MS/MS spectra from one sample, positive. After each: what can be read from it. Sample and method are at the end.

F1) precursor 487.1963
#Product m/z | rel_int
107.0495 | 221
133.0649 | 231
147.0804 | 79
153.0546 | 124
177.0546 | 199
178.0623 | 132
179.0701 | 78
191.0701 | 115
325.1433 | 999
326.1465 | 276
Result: Precursor ion composition C26H31O9+; no structure assigned. RT = 3.7 min.
Peak assignments: 107.0495 C7H7O+; 133.0649 C9H9O+; 147.0804 C10H11O+; 153.0546 C8H9O3+; 177.0546 C10H9O3+; 178.0623 C10H10O3+•; 179.0701 C10H11O3+; 191.0701 C11H11O3+; 325.1433 C20H21O4+ loss of C6H10O5

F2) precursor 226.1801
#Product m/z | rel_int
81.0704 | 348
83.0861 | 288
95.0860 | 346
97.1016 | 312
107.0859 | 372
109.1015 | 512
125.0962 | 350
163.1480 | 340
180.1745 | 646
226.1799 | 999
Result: Ion formula C13H24NO2+; adduct and structure open. RT = 3.8 min.
Peak assignments: 81.0704 C6H9+ loss of C7H15NO2; 83.0861 C6H11+ loss of C7H13NO2; 95.0860 C7H11+ loss of C6H13NO2; 97.1016 C7H13+ loss of C6H11NO2; 107.0859 C8H11+ loss of C5H13NO2; 109.1015 C8H13+ loss of C5H11NO2; 163.1480 C12H19+ loss of CH5NO2; 180.1745 C12H22N+ loss of CH2O2; 226.1799 precursor

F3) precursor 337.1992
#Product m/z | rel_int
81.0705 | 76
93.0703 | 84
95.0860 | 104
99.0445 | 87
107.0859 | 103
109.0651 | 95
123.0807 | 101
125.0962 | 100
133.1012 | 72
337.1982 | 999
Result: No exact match. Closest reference: FA 18:3;O2 ([M+H-H2O]+ 293.2111), shifted by +43.9898 (+CO2). Ion formula C19H29O5+. Treat the relationship as a lead only. RT = 3.9 min.
Peak assignments: 81.0705 C6H9+; 93.0703 C7H9+; 95.0860 C7H11+; 99.0445 C5H7O2+; 107.0859 C8H11+; 109.0651 C7H9O+; 133.1012 C10H13+; 337.1982 precursor

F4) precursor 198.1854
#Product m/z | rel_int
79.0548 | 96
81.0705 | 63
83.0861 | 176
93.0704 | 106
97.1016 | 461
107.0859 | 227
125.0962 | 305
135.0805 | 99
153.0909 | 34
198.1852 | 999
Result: Ion formula C12H24NO+; adduct and structure open. RT = 4.0 min.
Peak assignments: 79.0548 C6H7+ loss of C6H17NO; 81.0705 C6H9+ loss of C6H15NO; 83.0861 C6H11+ loss of C6H13NO; 93.0704 C7H9+ loss of C5H15NO; 97.1016 C7H13+ loss of C5H11NO; 107.0859 C8H11+ loss of C4H13NO; 198.1852 precursor

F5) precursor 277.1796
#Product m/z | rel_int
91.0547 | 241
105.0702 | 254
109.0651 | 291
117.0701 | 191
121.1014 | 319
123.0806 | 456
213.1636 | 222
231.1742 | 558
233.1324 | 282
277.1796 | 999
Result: Ion formula C17H25O3+; adduct and structure open. RT = 4.0 min.
Peak assignments: 91.0547 C7H7+ loss of C10H18O3; 105.0702 C8H9+ loss of C9H16O3; 109.0651 C7H9O+ loss of C10H16O2; 117.0701 C9H9+ loss of C8H16O3; 121.1014 C9H13+ loss of C8H12O3; 213.1636 C16H21+ loss of CH2O2 + H2O; 231.1742 C16H23O+ loss of CH2O2; 277.1796 precursor

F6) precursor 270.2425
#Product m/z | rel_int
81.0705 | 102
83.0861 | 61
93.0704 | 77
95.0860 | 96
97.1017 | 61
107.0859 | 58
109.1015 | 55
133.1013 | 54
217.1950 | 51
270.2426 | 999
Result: Ion formula C16H32NO2+; adduct and structure open. RT = 4.1 min.
Peak assignments: 81.0705 C6H9+ loss of C10H23NO2; 83.0861 C6H11+ loss of C10H21NO2; 93.0704 C7H9+ loss of C9H23NO2; 95.0860 C7H11+ loss of C9H21NO2; 97.1017 C7H13+ loss of C9H19NO2; 107.0859 C8H11+ loss of C8H21NO2; 109.1015 C8H13+ loss of C8H19NO2; 133.1013 C10H13+ loss of C6H19NO2; 217.1950 C16H25+ loss of 2 H2O + NH3; 270.2426 precursor

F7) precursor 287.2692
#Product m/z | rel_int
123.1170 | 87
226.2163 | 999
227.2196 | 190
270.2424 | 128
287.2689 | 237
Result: Ion C16H35N2O2+, likely [M+H]+ of C16H34N2O2; structure open. RT = 4.2 min.
Peak assignments: 123.1170 C9H15+ loss of C7H20N2O2; 226.2163 C14H28NO+ loss of C2H7NO; 270.2424 C16H32NO2+ loss of NH3; 287.2689 precursor
Possible structures for C16H34N2O2 [M+H]+ (probability): N-[2-(2-hydroxyethylamino)ethyl]dodecanamide, CCCCCCCCCCCC(=O)NCCNCCO: 24%; other: 76%

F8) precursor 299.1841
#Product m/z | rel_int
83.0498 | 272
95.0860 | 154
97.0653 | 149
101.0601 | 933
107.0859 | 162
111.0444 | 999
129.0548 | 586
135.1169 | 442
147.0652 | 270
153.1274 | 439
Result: Ion formula C16H27O5+; adduct and structure open. RT = 4.3 min.
Peak assignments: 83.0498 C5H7O+; 95.0860 C7H11+; 97.0653 C6H9O+; 101.0601 C5H9O2+ loss of C11H18O3; 107.0859 C8H11+ loss of C8H16O5; 111.0444 C6H7O2+ loss of C10H20O3; 129.0548 C6H9O3+ loss of C10H18O2; 135.1169 C10H15+ loss of C6H12O5; 147.0652 C6H11O4+ loss of C10H16O; 153.1274 C10H17O+ loss of C6H10O4

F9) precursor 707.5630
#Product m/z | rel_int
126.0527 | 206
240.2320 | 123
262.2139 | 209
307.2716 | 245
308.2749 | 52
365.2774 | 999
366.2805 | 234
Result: Ion formula C38H76N4NaO6+; adduct and structure open. Likely class: Carboxylic acids and derivatives. RT = 4.3 min.
Peak assignments: 126.0527 C4H9NNaO2+; 240.2320 C15H30NO+

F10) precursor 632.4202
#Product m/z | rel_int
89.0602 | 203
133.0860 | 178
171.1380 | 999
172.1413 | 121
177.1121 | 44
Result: Ion C29H62NO13+, likely [M+NH4]+ of C29H58O13; structure open. Likely class: Glycerolipids. RT = 4.3 min.
Peak assignments: 89.0602 C4H9O2+; 133.0860 C6H13O3+; 171.1380 C10H19O2+; 177.1121 C8H17O4+
Possible structures for C29H58O13 [M+NH4]+ (probability): CCCCCCCC(=O)OCCOCCOCCOCCOCCOCC(O)COCCOCCOCCOCCO (in silico): 9%; CCCCCCCC(=O)OCCOCCOCCOCCOCCOCCOCCOCCOCCOCC(O)CO (in silico): 6%; other: 85%

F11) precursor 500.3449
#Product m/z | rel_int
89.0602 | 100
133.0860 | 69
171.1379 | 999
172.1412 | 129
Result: Ion C23H50NO10+, likely [M+NH4]+ of C23H46O10; structure open. Likely class: Glycerolipids. RT = 4.3 min.
Peak assignments: 89.0602 C4H9O2+; 133.0860 C6H13O3+; 171.1379 C10H19O2+
Possible structures for C23H46O10 [M+NH4]+ (probability): CCCCCCCC(=O)OCCOCCOCC(O)COCCOCCOCCOCCO (in silico): 9%; CCCCCCCC(=O)OCCOCC(O)COCCOCCOCCOCCOCCO (in silico): 7%; other: 84%

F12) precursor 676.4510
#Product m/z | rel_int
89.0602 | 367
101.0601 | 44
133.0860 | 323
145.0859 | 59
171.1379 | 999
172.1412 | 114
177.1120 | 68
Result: Ion C31H66NO14+, likely [M+NH4]+ of C31H62O14; structure open. Likely class: Glycerolipids. RT = 4.4 min.
Peak assignments: 89.0602 C4H9O2+; 101.0601 C5H9O2+; 133.0860 C6H13O3+; 145.0859 C7H13O3+; 171.1379 C10H19O2+; 177.1120 C8H17O4+
Possible structures for C31H62O14 [M+NH4]+ (probability): CCCCCCCC(=O)OCCOCCOCCOCCOCCOCCOCC(O)COCCOCCOCCOCCO (in silico): 11%; CCCCCCCC(=O)OCCOCCOCCOCCOCCOCCOCCOCCOCCOCCOCC(O)CO (in silico): 4%; CCCCCCCC(=O)OCCOCCOCCOCCOCCOCCOCCOCC(O)COCCOCCOCCO (in silico): 3%; other: 82%

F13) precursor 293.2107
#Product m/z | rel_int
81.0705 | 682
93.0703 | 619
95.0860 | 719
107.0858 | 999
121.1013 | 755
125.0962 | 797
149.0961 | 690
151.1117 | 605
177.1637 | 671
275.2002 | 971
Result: No confident match or formula. RT = 4.6 min

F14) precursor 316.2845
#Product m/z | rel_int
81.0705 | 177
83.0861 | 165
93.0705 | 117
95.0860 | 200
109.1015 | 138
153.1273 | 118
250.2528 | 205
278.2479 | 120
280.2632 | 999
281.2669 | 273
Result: Ion C18H38NO3+, likely [M+H]+ of C18H37NO3; structure open. RT = 4.6 min.
Peak assignments: 81.0705 C6H9+; 83.0861 C6H11+; 93.0705 C7H9+; 95.0860 C7H11+; 109.1015 C8H13+; 153.1273 C10H17O+ loss of C8H21NO2; 250.2528 C17H32N+ loss of CH6O3; 280.2632 C18H34NO+ loss of 2 H2O

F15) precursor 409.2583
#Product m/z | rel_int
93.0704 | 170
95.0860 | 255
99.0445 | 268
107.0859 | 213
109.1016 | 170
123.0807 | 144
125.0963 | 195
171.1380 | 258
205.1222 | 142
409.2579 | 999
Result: The ion is best explained as C23H37O6+. RT = 4.6 min.
Peak assignments: 93.0704 C7H9+; 95.0860 C7H11+; 99.0445 C5H7O2+; 107.0859 C8H11+; 109.1016 C8H13+; 171.1380 C10H19O2+; 205.1222 C13H17O2+; 409.2579 precursor

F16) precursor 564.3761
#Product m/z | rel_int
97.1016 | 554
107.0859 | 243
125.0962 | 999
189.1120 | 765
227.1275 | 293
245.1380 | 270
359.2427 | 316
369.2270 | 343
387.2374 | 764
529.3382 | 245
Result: Ion C28H54NO10+, likely [M+NH4]+ of C28H50O10; structure open. RT = 4.7 min.
Peak assignments: 97.1016 C7H13+; 107.0859 C8H11+; 189.1120 C9H17O4+; 227.1275 C12H19O4+; 245.1380 C12H21O5+; 359.2427 C19H35O6+; 387.2374 C20H35O7+ loss of C8H19NO3; 529.3382 C28H49O9+ loss of H2O + NH3

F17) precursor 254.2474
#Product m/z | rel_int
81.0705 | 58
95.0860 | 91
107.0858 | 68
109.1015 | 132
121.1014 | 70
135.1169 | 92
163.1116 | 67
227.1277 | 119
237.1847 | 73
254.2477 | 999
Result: Ion formula C16H32NO+; adduct and structure open. Another ion of the same compound would help confirm this. RT = 4.7 min.
Peak assignments: 81.0705 C6H9+ loss of C10H23NO; 95.0860 C7H11+ loss of C9H21NO; 107.0858 C8H11+ loss of C8H21NO; 109.1015 C8H13+ loss of C8H19NO; 121.1014 C9H13+ loss of C7H19NO; 135.1169 C10H15+ loss of C6H17NO; 254.2477 precursor

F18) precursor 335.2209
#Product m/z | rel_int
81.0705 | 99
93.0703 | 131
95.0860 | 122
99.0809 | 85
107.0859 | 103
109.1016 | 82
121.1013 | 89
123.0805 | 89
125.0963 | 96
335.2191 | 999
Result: Unknown. RT = 4.8 min

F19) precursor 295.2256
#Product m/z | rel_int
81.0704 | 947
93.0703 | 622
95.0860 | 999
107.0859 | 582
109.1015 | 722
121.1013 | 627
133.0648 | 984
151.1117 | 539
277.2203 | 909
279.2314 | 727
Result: C18H30O3, [M+H]+: FA 18:3;O or an isomer (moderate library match). (fatty acid). RT = 4.9 min.
Peak assignments: 81.0704 C6H9+; 93.0703 C7H9+; 95.0860 C7H11+; 107.0859 C8H11+ loss of C10H20O3; 109.1015 C8H13+ loss of C10H18O3; 121.1013 C9H13+ loss of C9H18O3; 151.1117 C10H15O+ loss of C8H16O2

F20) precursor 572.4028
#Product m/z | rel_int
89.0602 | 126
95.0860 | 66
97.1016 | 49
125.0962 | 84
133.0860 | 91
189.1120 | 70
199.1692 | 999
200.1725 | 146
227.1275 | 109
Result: Ion C27H58NO11+, likely [M+NH4]+ of C27H54O11; structure open. RT = 4.9 min.
Peak assignments: 89.0602 C4H9O2+; 95.0860 C7H11+; 97.1016 C7H13+; 133.0860 C6H13O3+; 189.1120 C9H17O4+; 199.1692 C12H23O2+; 227.1275 C12H19O4+

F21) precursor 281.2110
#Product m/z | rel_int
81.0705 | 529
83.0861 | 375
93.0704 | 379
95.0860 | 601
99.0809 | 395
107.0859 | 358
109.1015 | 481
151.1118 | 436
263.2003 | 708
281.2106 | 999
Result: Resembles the [M+H]+ spectrum of 8-[3-oxo-2-[(E)-pent-2-enyl]cyclopenten-1-yl]octanoic acid (CCC=CCC1=C(CCCCCCCC(=O)O)CCC1=O, m/z 293.2111); the precursor differs by -C. Formula C17H28O3, [M+H]+. The scaffold is a hypothesis. RT = 5.0 min.
Peak assignments: 81.0705 C6H9+; 83.0861 C6H11+ loss of C11H18O3; 93.0704 C7H9+ loss of C10H20O3; 95.0860 C7H11+ loss of C10H18O3; 107.0859 C8H11+ loss of C9H18O3; 109.1015 C8H13+ loss of C9H16O3; 151.1118 C10H15O+ loss of C7H14O2; 263.2003 C17H27O2+ loss of H2O; 281.2106 precursor

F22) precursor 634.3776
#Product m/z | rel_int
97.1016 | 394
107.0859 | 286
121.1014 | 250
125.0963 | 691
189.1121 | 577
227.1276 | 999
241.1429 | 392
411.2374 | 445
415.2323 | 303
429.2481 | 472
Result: Ion formula C31H56NO12+; adduct and structure open. RT = 5.0 min.
Peak assignments: 97.1016 C7H13+; 107.0859 C8H11+; 121.1014 C9H13+; 189.1121 C9H17O4+; 227.1276 C12H19O4+; 241.1429 C13H21O4+; 411.2374 C22H35O7+; 415.2323 C21H35O8+; 429.2481 C22H37O8+

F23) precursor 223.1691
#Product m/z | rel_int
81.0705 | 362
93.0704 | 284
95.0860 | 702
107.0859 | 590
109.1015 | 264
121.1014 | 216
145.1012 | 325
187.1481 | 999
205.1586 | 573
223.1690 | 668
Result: Ion C14H23O2+, likely [M+H]+ of C14H22O2; structure open. RT = 5.0 min.
Peak assignments: 81.0705 C6H9+ loss of C8H14O2; 93.0704 C7H9+ loss of C7H14O2; 95.0860 C7H11+ loss of C7H12O2; 107.0859 C8H11+ loss of C6H12O2; 109.1015 C8H13+ loss of C6H10O2; 121.1014 C9H13+ loss of C5H10O2; 145.1012 C11H13+ loss of C3H10O2; 187.1481 C14H19+ loss of 2 H2O; 205.1586 C14H21O+ loss of H2O; 223.1690 precursor

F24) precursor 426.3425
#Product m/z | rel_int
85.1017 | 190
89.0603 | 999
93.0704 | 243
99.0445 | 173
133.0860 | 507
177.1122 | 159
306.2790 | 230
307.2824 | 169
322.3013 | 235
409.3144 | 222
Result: Ion formula C21H48NO7+; adduct and structure open. Likely class: Organooxygen compounds. RT = 5.1 min.
Peak assignments: 85.1017 C6H13+; 89.0603 C4H9O2+; 93.0704 C7H9+; 99.0445 C5H7O2+; 133.0860 C6H13O3+; 177.1122 C8H17O4+; 306.2790 C20H36NO+ loss of CH12O6

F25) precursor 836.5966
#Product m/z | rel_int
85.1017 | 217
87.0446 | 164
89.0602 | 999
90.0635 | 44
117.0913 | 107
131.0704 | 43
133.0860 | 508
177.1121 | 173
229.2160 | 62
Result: Ion C40H86NO16+, likely [M+NH4]+ of C40H82O16; structure open. Likely class: Organooxygen compounds. RT = 5.2 min.
Peak assignments: 85.1017 C6H13+; 87.0446 C4H7O2+; 89.0602 C4H9O2+; 117.0913 C6H13O2+; 131.0704 C6H11O3+; 133.0860 C6H13O3+; 177.1121 C8H17O4+; 229.2160 C14H29O2+
Possible structures for C40H82O16 [M+NH4]+ (probability): CCCCCCCCCCOCCOCCOCCOCCOCCOCCOCCOCCOCCOCCOCCOCCOCCOCCOCCO: 43%; other: 57%

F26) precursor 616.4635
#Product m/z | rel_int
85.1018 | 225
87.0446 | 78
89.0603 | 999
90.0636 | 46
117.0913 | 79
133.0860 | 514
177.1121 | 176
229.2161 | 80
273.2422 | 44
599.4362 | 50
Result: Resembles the [M+NH4]+ spectrum of Polidocanol (CCCCCCCCCCCCOCCOCCOCCOCCOCCOCCOCCOCCOCCO, m/z 600.4681); the precursor differs by +O. Ion C30H66NO11+, neutral C30H62O11. Probably an extra oxygen (hydroxylated or oxidized form); the site is not known. The formula is firmer than the structure. RT = 5.2 min.
Peak assignments: 85.1018 C6H13+; 87.0446 C4H7O2+; 89.0603 C4H9O2+; 117.0913 C6H13O2+; 133.0860 C6H13O3+; 177.1121 C8H17O4+; 229.2161 C14H29O2+; 273.2422 C16H33O3+; 599.4362 C30H63O11+ loss of NH3

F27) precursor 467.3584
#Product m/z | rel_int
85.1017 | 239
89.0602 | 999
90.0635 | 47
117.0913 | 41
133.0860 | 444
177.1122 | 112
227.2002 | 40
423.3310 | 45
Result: Ion C24H51O8+, likely [M+H]+ of C24H50O8; structure open. Likely class: Organooxygen compounds. RT = 5.2 min.
Peak assignments: 85.1017 C6H13+; 89.0602 C4H9O2+; 117.0913 C6H13O2+; 133.0860 C6H13O3+; 177.1122 C8H17O4+; 227.2002 C14H27O2+; 423.3310 C22H47O7+ loss of C2H4O
Possible structures for C24H50O8 [M+H]+ (probability): CCCCCCCCCCOCCOCCOCCOCCOCCOCCOCCO: 47%; other: 53%

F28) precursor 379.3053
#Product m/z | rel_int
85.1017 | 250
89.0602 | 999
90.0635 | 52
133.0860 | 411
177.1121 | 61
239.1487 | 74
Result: Ion formula C20H43O6+; adduct and structure open. Likely class: Organooxygen compounds. RT = 5.2 min.
Peak assignments: 85.1017 C6H13+; 89.0602 C4H9O2+; 133.0860 C6H13O3+; 177.1121 C8H17O4+; 239.1487 C10H23O6+ loss of C10H20

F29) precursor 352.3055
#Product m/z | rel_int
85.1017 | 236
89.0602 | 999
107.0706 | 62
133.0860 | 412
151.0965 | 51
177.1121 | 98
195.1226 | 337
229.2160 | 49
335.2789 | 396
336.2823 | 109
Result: Ion C18H42NO5+, likely [M+NH4]+ of C18H38O5; structure open. Likely class: Organooxygen compounds. RT = 5.3 min.
Peak assignments: 85.1017 C6H13+; 107.0706 C4H11O3+; 151.0965 C6H15O4+; 195.1226 C8H19O5+ loss of C10H23N; 335.2789 C18H39O5+ loss of NH3
Possible structures for C18H38O5 [M+NH4]+ (probability): 2-[2-[2-(2-decoxyethoxy)ethoxy]ethoxy]ethanol, CCCCCCCCCCOCCOCCOCCOCCO: 37%; 2-[2-[2-[2-(8-methylnonoxy)ethoxy]ethoxy]ethoxy]ethanol, CC(C)CCCCCCCOCCOCCOCCOCCO: 5%; other: 58%

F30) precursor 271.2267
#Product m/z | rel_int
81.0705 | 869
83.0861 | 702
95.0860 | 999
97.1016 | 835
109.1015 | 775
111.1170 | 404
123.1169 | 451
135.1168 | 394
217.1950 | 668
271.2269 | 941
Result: Ion C16H31O3+, likely [M+H]+ of C16H30O3; structure open. RT = 5.3 min.
Peak assignments: 81.0705 C6H9+ loss of C10H22O3; 83.0861 C6H11+ loss of C10H20O3; 95.0860 C7H11+ loss of C9H20O3; 97.1016 C7H13+ loss of C9H18O3; 109.1015 C8H13+ loss of C8H18O3; 111.1170 C8H15+ loss of C8H16O3; 123.1169 C9H15+ loss of C7H16O3; 135.1168 C10H15+ loss of C6H16O3; 217.1950 C16H25+ loss of 3 H2O; 271.2269 precursor

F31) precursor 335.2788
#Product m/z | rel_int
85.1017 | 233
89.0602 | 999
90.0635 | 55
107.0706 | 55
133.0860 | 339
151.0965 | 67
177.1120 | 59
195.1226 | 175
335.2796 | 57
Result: Ion formula C18H39O5+; adduct and structure open. Likely class: Organooxygen compounds. RT = 5.3 min.
Peak assignments: 85.1017 C6H13+; 107.0706 C4H11O3+; 151.0965 C6H15O4+ loss of C12H24O; 195.1226 C8H19O5+ loss of C10H20; 335.2796 precursor

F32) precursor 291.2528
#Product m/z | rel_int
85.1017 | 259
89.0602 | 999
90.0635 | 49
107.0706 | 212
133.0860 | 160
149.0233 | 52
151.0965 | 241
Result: Ion C16H35O4+, likely [M+H]+ of C16H34O4; structure open. Likely class: Organooxygen compounds. RT = 5.3 min.
Peak assignments: 85.1017 C6H13+; 107.0706 C4H11O3+ loss of C12H24O; 151.0965 C6H15O4+ loss of C10H20
Possible structures for C16H34O4 [M+H]+ (probability): 2-[2-(2-decoxyethoxy)ethoxy]ethanol, CCCCCCCCCCOCCOCCOCCO: 30%; 2-[2-[2-(8-methylnonoxy)ethoxy]ethoxy]ethanol, CC(C)CCCCCCCOCCOCCOCCO: 16%; 2-[2-[2-(7-methylnonoxy)ethoxy]ethoxy]ethanol, CCC(C)CCCCCCOCCOCCOCCO: 6%; 2-[2-[2-(3-methylnonoxy)ethoxy]ethoxy]ethanol, CCCCCCC(C)CCOCCOCCOCCO: 6%; other: 42%

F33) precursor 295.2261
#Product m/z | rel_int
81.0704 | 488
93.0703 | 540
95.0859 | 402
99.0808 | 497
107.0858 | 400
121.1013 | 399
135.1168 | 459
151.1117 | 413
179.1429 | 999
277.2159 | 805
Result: [M+H]+ of FA 18:3;O, C18H30O3; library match, given at the level the spectrum supports. Only the carbons, unsaturation and extra oxygens of the chain are known. Belongs to fatty acid. RT = 5.3 min.
Peak assignments: 81.0704 C6H9+; 93.0703 C7H9+; 95.0859 C7H11+; 99.0808 C6H11O+ loss of C12H20O2; 107.0858 C8H11+ loss of C10H20O3; 121.1013 C9H13+ loss of C9H18O3; 135.1168 C10H15+ loss of C8H16O3; 151.1117 C10H15O+ loss of C8H16O2; 179.1429 C12H19O+ loss of C6H12O2; 277.2159 C18H29O2+ loss of H2O

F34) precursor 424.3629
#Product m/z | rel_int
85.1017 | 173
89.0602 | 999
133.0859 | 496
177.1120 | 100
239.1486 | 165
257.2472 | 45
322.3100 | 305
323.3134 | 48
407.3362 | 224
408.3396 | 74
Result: Ion formula C22H50NO6+; adduct and structure open. Likely class: Organooxygen compounds. RT = 5.4 min.
Peak assignments: 85.1017 C6H13+; 239.1486 C10H23O6+ loss of C12H27N; 322.3100 C21H40NO+ loss of CH10O5; 407.3362 C22H47O6+ loss of NH3

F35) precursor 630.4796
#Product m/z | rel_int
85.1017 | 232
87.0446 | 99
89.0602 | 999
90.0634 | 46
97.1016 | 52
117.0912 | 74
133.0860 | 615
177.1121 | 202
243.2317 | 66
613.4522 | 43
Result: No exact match. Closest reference: Polidocanol, CCCCCCCCCCCCOCCOCCOCCOCCOCCOCCOCCOCCOCCO ([M+NH4]+ 600.4681), shifted by +30.0106 (+CH2O). So [M+NH4]+ of C31H64O11. The formula is firmer than the structure. RT = 5.4 min.
Peak assignments: 85.1017 C6H13+; 87.0446 C4H7O2+; 89.0602 C4H9O2+; 97.1016 C7H13+; 117.0912 C6H13O2+; 133.0860 C6H13O3+; 177.1121 C8H17O4+; 243.2317 C15H31O2+; 613.4522 C31H65O11+ loss of NH3

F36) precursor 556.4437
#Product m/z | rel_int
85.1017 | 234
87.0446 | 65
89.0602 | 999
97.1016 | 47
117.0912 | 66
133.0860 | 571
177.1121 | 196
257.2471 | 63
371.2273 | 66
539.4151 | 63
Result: Ion formula C28H62NO9+; adduct and structure open. Likely class: Organooxygen compounds. RT = 5.5 min.
Peak assignments: 85.1017 C6H13+; 87.0446 C4H7O2+; 89.0602 C4H9O2+; 97.1016 C7H13+; 117.0912 C6H13O2+; 133.0860 C6H13O3+; 177.1121 C8H17O4+; 257.2471 C16H33O2+; 371.2273 C16H35O9+ loss of C12H27N; 539.4151 C28H59O9+ loss of NH3

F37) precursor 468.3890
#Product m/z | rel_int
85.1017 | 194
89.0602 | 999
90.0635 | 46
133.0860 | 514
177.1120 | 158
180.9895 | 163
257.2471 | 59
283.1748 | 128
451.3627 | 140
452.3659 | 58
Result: Ion C24H54NO7+, likely [M+NH4]+ of C24H50O7; structure open. Likely class: Organooxygen compounds. RT = 5.5 min.
Peak assignments: 85.1017 C6H13+; 257.2471 C16H33O2+; 283.1748 C12H27O7+ loss of C12H27N; 451.3627 C24H51O7+ loss of NH3
Possible structures for C24H50O7 [M+NH4]+ (probability): Hexaethylene glycol monododecyl ether, CCCCCCCCCCCCOCCOCCOCCOCCOCCOCCO: 44%; other: 56%

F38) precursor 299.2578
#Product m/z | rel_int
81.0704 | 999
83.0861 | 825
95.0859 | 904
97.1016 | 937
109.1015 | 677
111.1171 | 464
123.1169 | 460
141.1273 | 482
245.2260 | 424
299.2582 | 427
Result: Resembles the [M+H]+ spectrum of FA 18:2 (m/z 281.2475); the precursor differs by +H2O. Ion formula C18H35O3+. Likely change: water added: a hydrated form, or a less dehydrated ion of the same compound. Treat the relationship as a lead only. RT = 5.5 min.
Peak assignments: 81.0704 C6H9+; 83.0861 C6H11+; 95.0859 C7H11+; 97.1016 C7H13+; 109.1015 C8H13+ loss of C10H22O3; 111.1171 C8H15+ loss of C10H20O3; 123.1169 C9H15+ loss of C9H20O3; 141.1273 C9H17O+ loss of C9H18O2; 245.2260 C18H29+ loss of 3 H2O; 299.2582 precursor

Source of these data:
Source: Homo sapiens
Acquired on: Q Exactive
Preparation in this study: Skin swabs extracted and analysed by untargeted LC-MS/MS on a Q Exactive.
Material: skin swab
Dataset: MS Person Group 2
Tags: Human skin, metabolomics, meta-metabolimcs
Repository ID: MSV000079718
